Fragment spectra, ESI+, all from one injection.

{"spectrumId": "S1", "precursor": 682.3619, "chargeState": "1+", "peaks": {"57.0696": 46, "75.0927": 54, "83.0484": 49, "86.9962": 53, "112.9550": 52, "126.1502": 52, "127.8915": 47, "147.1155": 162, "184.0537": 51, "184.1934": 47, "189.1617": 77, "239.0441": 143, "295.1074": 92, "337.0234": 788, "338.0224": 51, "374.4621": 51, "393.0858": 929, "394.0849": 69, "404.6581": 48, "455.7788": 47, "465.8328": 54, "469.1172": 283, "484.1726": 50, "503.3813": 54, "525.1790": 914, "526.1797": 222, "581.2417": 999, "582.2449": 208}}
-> Unknown. RT = 1252 s

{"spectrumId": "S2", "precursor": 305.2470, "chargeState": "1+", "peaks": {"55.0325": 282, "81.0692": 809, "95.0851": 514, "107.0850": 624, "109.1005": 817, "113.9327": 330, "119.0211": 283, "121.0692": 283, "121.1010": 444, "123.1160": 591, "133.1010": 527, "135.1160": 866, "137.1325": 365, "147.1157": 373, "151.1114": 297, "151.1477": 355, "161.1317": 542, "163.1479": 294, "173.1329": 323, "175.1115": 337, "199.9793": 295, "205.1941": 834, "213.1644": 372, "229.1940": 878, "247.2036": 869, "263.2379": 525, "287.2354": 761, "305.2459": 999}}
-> Composition C20H33O2+; not identified further. Confidence 1.00. RT = 1257 s.
Assigned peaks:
  305.2459 precursor
  287.2354 C20H31O+ (loss of H2O)
  229.1940 C17H25+ (loss of C3H8O2)
  205.1941 C15H25+ (loss of C5H8O2)
  175.1115 C12H15O+ (loss of C8H18O)
  173.1329 C13H17+ (loss of C7H16O2)
  163.1479 C12H19+ (loss of C8H14O2)
  161.1317 C12H17+ (loss of C8H16O2)
  151.1477 C11H19+ (loss of C9H14O2)
  151.1114 C10H15O+ (loss of C10H18O)
  147.1157 C11H15+ (loss of C9H18O2)
  137.1325 C10H17+ (loss of C10H16O2)
  135.1160 C10H15+ (loss of C10H18O2)
  133.1010 C10H13+ (loss of C10H20O2)
  123.1160 C9H15+ (loss of C11H18O2)
  121.1010 C9H13+ (loss of C11H20O2)
  109.1005 C8H13+ (loss of C12H20O2)
  107.0850 C8H11+ (loss of C12H22O2)
  95.0851 C7H11+
  81.0692 C6H9+

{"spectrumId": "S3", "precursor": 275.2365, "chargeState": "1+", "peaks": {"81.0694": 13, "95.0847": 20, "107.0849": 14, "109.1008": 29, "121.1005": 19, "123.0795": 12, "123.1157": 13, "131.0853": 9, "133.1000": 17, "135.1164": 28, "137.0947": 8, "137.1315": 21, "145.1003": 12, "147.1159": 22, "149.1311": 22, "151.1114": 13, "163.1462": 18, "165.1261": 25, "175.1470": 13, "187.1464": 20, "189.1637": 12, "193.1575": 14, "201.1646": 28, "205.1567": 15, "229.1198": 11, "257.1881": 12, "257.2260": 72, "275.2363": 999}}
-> Composition C19H31O+; not identified further. Confidence 1.00. RT = 1258 s.
Assigned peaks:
  275.2363 precursor
  257.2260 C19H29+ (loss of H2O)
  193.1575 C13H21O+ (loss of C6H10)
  189.1637 C14H21+ (loss of C5H10O)
  175.1470 C13H19+ (loss of C6H12O)
  165.1261 C11H17O+ (loss of C8H14)
  151.1114 C10H15O+ (loss of C9H16)
  147.1159 C11H15+ (loss of C8H16O)
  145.1003 C11H13+ (loss of C8H18O)
  137.1315 C10H17+ (loss of C9H14O)
  135.1164 C10H15+ (loss of C9H16O)
  133.1000 C10H13+ (loss of C9H18O)
  131.0853 C10H11+ (loss of C9H20O)
  123.1157 C9H15+ (loss of C10H16O)
  123.0795 C8H11O+ (loss of C11H20)
  121.1005 C9H13+ (loss of C10H18O)
  109.1008 C8H13+ (loss of C11H18O)
  107.0849 C8H11+ (loss of C11H20O)
  95.0847 C7H11+ (loss of C12H20O)
  81.0694 C6H9+ (loss of C13H22O)

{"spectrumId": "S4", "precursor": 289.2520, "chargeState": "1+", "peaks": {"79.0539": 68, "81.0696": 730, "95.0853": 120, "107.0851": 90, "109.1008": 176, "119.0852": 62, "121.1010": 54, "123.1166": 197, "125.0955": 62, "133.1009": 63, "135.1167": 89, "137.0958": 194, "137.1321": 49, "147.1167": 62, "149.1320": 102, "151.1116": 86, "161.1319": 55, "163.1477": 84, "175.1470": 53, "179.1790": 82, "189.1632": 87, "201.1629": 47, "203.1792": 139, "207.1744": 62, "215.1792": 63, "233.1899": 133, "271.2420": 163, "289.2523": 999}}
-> Composition C20H33O+; not identified further. Confidence 1.00. RT = 1269 s.
Assigned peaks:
  289.2523 precursor
  271.2420 C20H31+ (loss of H2O)
  233.1899 C16H25O+ (loss of C4H8)
  215.1792 C16H23+ (loss of C4H10O)
  207.1744 C14H23O+ (loss of C6H10)
  203.1792 C15H23+ (loss of C5H10O)
  201.1629 C15H21+ (loss of C5H12O)
  189.1632 C14H21+ (loss of C6H12O)
  179.1790 C13H23+ (loss of C7H10O)
  175.1470 C13H19+ (loss of C7H14O)
  163.1477 C12H19+ (loss of C8H14O)
  161.1319 C12H17+ (loss of C8H16O)
  151.1116 C10H15O+ (loss of C10H18)
  149.1320 C11H17+ (loss of C9H16O)
  147.1167 C11H15+ (loss of C9H18O)
  137.1321 C10H17+ (loss of C10H16O)
  137.0958 C9H13O+ (loss of C11H20)
  135.1167 C10H15+ (loss of C10H18O)
  133.1009 C10H13+ (loss of C10H20O)
  125.0955 C8H13O+ (loss of C12H20)
  123.1166 C9H15+ (loss of C11H18O)
  121.1010 C9H13+ (loss of C11H20O)
  119.0852 C9H11+ (loss of C11H22O)
  109.1008 C8H13+ (loss of C12H20O)
  107.0851 C8H11+ (loss of C12H22O)
  95.0853 C7H11+ (loss of C13H22O)
  81.0696 C6H9+
  79.0539 C6H7+

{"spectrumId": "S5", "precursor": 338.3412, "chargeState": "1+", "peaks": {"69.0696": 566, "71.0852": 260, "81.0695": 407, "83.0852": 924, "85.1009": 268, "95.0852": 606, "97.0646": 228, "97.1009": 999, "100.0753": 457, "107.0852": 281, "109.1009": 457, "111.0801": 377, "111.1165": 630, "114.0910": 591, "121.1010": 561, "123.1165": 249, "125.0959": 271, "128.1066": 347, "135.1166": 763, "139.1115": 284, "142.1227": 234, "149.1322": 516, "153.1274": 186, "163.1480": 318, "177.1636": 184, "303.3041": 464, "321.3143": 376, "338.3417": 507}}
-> [M+H]+ of FA 22:1 amide, C22H43NO; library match, given at the level the spectrum supports. Double-bond position and branching are not determined. RT = 1275 s.
Assigned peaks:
  338.3417 precursor
  321.3143 C22H41O+ (loss of NH3)
  303.3041 C22H39+ (loss of H2O + NH3)
  177.1636 C13H21+ (loss of C9H23NO)
  163.1480 C12H19+ (loss of C10H25NO)
  153.1274 C10H17O+ (loss of C12H27N)
  149.1322 C11H17+ (loss of C11H27NO)
  142.1227 C8H16NO+ (loss of C14H28)
  139.1115 C9H15O+ (loss of C13H29N)
  135.1166 C10H15+
  128.1066 C7H14NO+
  125.0959 C8H13O+
  123.1165 C9H15+
  121.1010 C9H13+
  114.0910 C6H12NO+
  111.1165 C8H15+
  111.0801 C7H11O+
  109.1009 C8H13+
  107.0852 C8H11+
  100.0753 C5H10NO+
  97.1009 C7H13+
  97.0646 C6H9O+
  95.0852 C7H11+
  85.1009 C6H13+
  83.0852 C6H11+
  81.0695 C6H9+
  71.0852 C5H11+
  69.0696 C5H9+

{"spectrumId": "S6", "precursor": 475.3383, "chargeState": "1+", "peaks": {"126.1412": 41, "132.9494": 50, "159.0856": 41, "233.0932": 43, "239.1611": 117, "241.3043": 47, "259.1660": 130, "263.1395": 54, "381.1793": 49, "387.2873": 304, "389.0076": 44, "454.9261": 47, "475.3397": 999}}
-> No confident match or formula. RT = 1275 s

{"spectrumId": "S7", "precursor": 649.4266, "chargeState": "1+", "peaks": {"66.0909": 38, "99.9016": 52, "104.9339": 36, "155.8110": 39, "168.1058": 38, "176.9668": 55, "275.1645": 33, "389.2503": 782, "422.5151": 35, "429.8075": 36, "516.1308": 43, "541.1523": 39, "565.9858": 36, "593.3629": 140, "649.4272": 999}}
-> No annotation. RT = 1278 s

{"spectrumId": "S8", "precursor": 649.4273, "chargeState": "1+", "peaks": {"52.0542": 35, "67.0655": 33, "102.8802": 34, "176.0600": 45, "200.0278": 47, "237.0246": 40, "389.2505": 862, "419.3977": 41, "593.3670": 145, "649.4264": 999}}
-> No annotation. RT = 1279 s

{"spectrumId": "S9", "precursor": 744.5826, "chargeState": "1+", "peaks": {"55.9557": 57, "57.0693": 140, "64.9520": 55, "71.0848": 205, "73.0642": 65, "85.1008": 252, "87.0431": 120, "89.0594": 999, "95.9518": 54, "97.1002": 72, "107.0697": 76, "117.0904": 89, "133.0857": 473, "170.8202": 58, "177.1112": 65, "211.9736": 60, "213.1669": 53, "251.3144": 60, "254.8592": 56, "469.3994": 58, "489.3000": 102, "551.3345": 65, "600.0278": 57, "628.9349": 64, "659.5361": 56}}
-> Likely formula C38H78O12 ([M+NH4]+, ion C38H82NO12+). Confidence 0.94. RT = 1293 s.
Chance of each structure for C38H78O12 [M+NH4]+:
  CCCCCCCCCCCCCCCCOCCOCCOCCOCCOCCOCCOCCOCCOCCOCCOCCO 0.44
  something else 0.56
Assigned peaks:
  177.1112 C8H17O4+
  133.0857 C6H13O3+
  117.0904 C6H13O2+
  107.0697 C4H11O3+
  97.1002 C7H13+
  89.0594 C4H9O2+
  87.0431 C4H7O2+
  85.1008 C6H13+
  73.0642 C4H9O+
  71.0848 C5H11+
  57.0693 C4H9+

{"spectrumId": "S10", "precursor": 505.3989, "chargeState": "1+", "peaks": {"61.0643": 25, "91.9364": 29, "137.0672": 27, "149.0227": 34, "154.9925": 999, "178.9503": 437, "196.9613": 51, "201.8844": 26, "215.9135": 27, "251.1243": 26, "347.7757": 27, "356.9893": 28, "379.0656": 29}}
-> Not annotated. RT = 1307 s

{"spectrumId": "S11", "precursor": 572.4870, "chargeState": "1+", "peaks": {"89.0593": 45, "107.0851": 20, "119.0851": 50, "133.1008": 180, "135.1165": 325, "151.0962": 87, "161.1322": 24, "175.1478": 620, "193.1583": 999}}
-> Ion formula probably C33H66NO6+. Another ion of the same compound would help confirm this. Confidence 0.83. RT = 1308 s.
Assigned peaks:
  193.1583 C13H21O+
  175.1478 C13H19+
  151.0962 C6H15O4+
  135.1165 C10H15+
  133.1008 C10H13+
  119.0851 C9H11+

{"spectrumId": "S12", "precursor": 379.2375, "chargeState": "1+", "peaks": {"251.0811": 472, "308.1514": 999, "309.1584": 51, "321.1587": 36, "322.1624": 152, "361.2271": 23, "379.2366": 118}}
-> Likely formula C24H30N2O2 ([M+H]+, ion C24H31N2O2+). Confidence 0.97. RT = 1315 s.
Chance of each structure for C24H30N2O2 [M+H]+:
  1,4-bis(pentylamino)anthracene-9,10-dione, CCCCCNc1ccc(NCCCCC)c2c1C(=O)c1ccccc1C2=O 0.51
  1,4-bis(3-methylbutylamino)anthracene-9,10-dione, CC(C)CCNc1ccc(NCCC(C)C)c2c1C(=O)c1ccccc1C2=O 0.10
  something else 0.39
Assigned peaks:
  379.2366 precursor
  309.1584 C19H21N2O2+ (loss of C5H10)
  308.1514 C19H20N2O2+•
  251.0811 C15H11N2O2+ (loss of C9H20)

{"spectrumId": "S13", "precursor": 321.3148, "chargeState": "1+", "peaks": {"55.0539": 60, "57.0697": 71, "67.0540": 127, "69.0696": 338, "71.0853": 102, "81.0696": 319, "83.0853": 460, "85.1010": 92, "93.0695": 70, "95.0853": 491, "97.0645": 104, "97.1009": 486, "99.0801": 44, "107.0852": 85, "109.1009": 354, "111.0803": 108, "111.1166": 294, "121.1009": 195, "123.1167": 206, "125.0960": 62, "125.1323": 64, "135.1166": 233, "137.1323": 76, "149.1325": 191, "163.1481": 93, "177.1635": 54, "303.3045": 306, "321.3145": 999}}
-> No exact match. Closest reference: FA 18:1 ([M+H-H2O]+ 265.2526), shifted by +56.0626 (+C4H8). That gives C22H41O+. Reads as C4H8 more (longer chain). RT = 1326 s.
Assigned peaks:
  321.3145 precursor
  303.3045 C22H39+ (loss of H2O)
  177.1635 C13H21+ (loss of C9H20O)
  163.1481 C12H19+ (loss of C10H22O)
  149.1325 C11H17+ (loss of C11H24O)
  137.1323 C10H17+ (loss of C12H24O)
  135.1166 C10H15+ (loss of C12H26O)
  125.1323 C9H17+ (loss of C13H24O)
  125.0960 C8H13O+ (loss of C14H28)
  123.1167 C9H15+ (loss of C13H26O)
  121.1009 C9H13+
  111.1166 C8H15+
  111.0803 C7H11O+
  109.1009 C8H13+
  107.0852 C8H11+
  99.0801 C6H11O+
  97.1009 C7H13+
  97.0645 C6H9O+
  95.0853 C7H11+
  93.0695 C7H9+
  85.1010 C6H13+
  83.0853 C6H11+
  81.0696 C6H9+
  71.0853 C5H11+
  69.0696 C5H9+
  67.0540 C5H7+
  57.0697 C4H9+
  55.0539 C4H7+

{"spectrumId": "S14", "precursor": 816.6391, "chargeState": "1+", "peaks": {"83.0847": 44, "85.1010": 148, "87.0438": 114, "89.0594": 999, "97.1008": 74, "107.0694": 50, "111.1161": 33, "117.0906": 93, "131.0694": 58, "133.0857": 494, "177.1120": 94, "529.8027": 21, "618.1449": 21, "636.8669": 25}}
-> Likely formula C42H86O13 ([M+NH4]+, ion C42H90NO13+). Confidence 0.93. RT = 1335 s.
Chance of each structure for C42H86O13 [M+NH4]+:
  CCCCCCCCCCCCCCCCCCOCCOCCOCCOCCOCCOCCOCCOCCOCCOCCOCCOCCO 0.49
  something else 0.51
Assigned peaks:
  177.1120 C8H17O4+
  133.0857 C6H13O3+
  131.0694 C6H11O3+
  117.0906 C6H13O2+
  107.0694 C4H11O3+
  97.1008 C7H13+
  89.0594 C4H9O2+
  87.0438 C4H7O2+
  85.1010 C6H13+
  83.0847 C6H11+

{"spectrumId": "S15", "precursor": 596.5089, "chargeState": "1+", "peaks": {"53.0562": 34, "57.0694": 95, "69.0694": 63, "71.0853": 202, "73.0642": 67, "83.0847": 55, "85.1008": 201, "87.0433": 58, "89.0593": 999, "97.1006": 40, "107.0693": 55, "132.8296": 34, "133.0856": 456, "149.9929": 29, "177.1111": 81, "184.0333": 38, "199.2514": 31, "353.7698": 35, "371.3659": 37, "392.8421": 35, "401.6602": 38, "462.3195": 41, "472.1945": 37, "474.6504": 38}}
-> Likely formula C32H66O8 ([M+NH4]+, ion C32H70NO8+). Likely class: Organooxygen compounds. Confidence 0.95. RT = 1343 s.
Chance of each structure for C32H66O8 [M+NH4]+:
  CCCCCCCCCCCCCCCCCCOCCOCCOCCOCCOCCOCCOCCO 0.51
  something else 0.49
Assigned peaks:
  107.0693 C4H11O3+
  87.0433 C4H7O2+
  85.1008 C6H13+
  83.0847 C6H11+
  73.0642 C4H9O+
  71.0853 C5H11+
  69.0694 C5H9+
  57.0694 C4H9+

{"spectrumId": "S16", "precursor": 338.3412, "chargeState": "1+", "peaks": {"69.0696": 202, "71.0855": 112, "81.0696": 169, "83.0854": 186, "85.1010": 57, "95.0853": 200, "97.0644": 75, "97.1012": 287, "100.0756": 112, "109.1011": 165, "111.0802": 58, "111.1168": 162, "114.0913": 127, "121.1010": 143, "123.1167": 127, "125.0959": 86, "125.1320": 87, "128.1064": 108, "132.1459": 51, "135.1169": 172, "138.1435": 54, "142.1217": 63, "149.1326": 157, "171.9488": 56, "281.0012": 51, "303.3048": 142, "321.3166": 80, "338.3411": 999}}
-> [M+H]+ of C22H43NO. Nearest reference: FA 22:1 amide; the fit is partial. RT = 1357 s.
Assigned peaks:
  338.3411 precursor
  303.3048 C22H39+ (loss of H2O + NH3)
  149.1326 C11H17+ (loss of C11H27NO)
  142.1217 C8H16NO+ (loss of C14H28)
  135.1169 C10H15+
  128.1064 C7H14NO+
  125.1320 C9H17+
  125.0959 C8H13O+
  123.1167 C9H15+
  121.1010 C9H13+
  114.0913 C6H12NO+
  111.1168 C8H15+
  111.0802 C7H11O+
  109.1011 C8H13+
  100.0756 C5H10NO+
  97.1012 C7H13+
  97.0644 C6H9O+
  95.0853 C7H11+
  85.1010 C6H13+
  83.0854 C6H11+
  81.0696 C6H9+
  71.0855 C5H11+
  69.0696 C5H9+

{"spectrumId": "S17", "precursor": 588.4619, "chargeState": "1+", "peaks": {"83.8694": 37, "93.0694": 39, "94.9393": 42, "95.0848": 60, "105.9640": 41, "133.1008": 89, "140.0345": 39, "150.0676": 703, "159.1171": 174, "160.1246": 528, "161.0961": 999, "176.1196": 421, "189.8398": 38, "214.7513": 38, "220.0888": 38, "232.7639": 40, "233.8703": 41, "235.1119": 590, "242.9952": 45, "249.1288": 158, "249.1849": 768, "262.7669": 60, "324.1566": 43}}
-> No annotation. RT = 1358 s

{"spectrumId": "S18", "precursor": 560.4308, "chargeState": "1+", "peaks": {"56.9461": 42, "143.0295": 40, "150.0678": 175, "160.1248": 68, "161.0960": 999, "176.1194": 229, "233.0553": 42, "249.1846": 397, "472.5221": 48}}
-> Not annotated. RT = 1358 s

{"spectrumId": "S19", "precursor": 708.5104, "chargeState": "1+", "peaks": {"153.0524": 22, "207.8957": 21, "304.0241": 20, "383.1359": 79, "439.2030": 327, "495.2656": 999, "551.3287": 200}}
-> Not annotated. RT = 1362 s

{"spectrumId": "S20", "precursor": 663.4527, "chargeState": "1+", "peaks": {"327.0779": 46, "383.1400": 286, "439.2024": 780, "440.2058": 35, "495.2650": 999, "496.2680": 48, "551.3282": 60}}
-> No confident match or formula. RT = 1362 s

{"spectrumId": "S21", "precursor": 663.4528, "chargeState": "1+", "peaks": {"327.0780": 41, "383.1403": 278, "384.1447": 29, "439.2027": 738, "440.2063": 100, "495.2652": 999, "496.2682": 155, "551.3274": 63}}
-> Not annotated. RT = 1364 s

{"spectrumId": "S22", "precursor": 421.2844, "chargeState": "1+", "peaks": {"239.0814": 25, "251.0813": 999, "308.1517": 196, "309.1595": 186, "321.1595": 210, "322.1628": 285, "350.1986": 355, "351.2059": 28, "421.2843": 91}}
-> Likely formula C27H36N2O2 ([M+H]+, ion C27H37N2O2+). Likely class: Anthracenes. Confidence 1.00. RT = 1365 s.
Chance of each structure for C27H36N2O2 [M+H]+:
  1-(2-ethylhexylamino)-4-(pentylamino)anthracene-9,10-dione, CCCCCNc1ccc(NCC(CC)CCCC)c2c1C(=O)c1ccccc1C2=O 0.10
  CCCCCCCCNc1ccc(NCCCCC)c2c1C(=O)c1ccccc1C2=O (in silico) 0.09
  CCCCC(CC)CNc1ccc(NCCC(C)C)c2c1C(=O)c1ccccc1C2=O 0.09
  something else 0.72
Assigned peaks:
  421.2843 precursor
  350.1986 C22H26N2O2+•
  321.1595 C20H21N2O2+ (loss of C7H16)
  309.1595 C19H21N2O2+ (loss of C8H16)
  308.1517 C19H20N2O2+•
  251.0813 C15H11N2O2+ (loss of C12H26)

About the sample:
Source given for the study: environmental samples
Acquired on: Q Exactive
Preparation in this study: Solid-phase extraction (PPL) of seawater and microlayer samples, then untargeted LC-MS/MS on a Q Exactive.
Material: filter
Setting: seaspray mesocosm
Extract: solid-phase extraction (PPL)
Dataset: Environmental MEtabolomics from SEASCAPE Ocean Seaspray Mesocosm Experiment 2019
